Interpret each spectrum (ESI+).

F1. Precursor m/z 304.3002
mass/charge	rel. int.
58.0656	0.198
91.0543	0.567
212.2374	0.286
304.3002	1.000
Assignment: The ion is C21H38N+. Class: Benzene and substituted derivatives. (p = 1.00). RT 318 s.
Peak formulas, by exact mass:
- 58.0656 C3H8N+
- 91.0543 C7H7+
- 212.2374 C14H30N+ (C7H8 lost)
- 304.3002 C21H38N+ (precursor)

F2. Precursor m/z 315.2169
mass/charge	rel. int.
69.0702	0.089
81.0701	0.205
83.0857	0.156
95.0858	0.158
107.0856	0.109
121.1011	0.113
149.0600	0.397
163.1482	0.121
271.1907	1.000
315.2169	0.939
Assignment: The ion is C17H31O5+. (p = 0.93). RT 327 s.
Peak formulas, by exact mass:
- 69.0702 C5H9+
- 81.0701 C6H9+
- 83.0857 C6H11+
- 95.0858 C7H11+
- 107.0856 C8H11+
- 121.1011 C9H13+
- 149.0600 C9H9O2+
- 163.1482 C12H19+
- 271.1907 C15H27O4+ (C2H4O lost)
- 315.2169 C17H31O5+ (precursor)
Chance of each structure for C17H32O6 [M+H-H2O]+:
- O=C(O)CCCCCCCCCCCC(=O)OCCOCCO (in silico), p=0.09
- bis(2-hydroxyethyl) tridecanedioate, O=C(CCCCCCCCCCCC(=O)OCCO)OCCO, p=0.05
- something else, p=0.86

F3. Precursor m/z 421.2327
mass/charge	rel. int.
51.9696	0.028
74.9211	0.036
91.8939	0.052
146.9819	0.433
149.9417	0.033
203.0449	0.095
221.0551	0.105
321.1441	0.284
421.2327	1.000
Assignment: C18H39NaO7P+; most likely C18H39O7P as [M+Na]+. No structure assigned. Class: Organic phosphoric acids and derivatives. (p = 0.99). RT 328 s.
Peak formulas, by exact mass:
- 146.9819 C2H5NaO4P+
- 203.0449 C6H13NaO4P+
- 221.0551 C6H15NaO5P+
- 321.1441 C12H27NaO6P+
- 421.2327 C18H39NaO7P+ (precursor)
Chance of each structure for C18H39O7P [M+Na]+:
- Tri(butoxyethyl)phosphate, CCCCOCCOP(=O)(OCCOCCCC)OCCOCCCC, p=0.17
- something else, p=0.83

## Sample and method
Organism: Homo sapiens
MS platform: Q Exactive
Sample metadata: material: skin swab
Study: Pharm vs Control Skin study
Keywords: Skin, Metabolomics, Drugs
Repository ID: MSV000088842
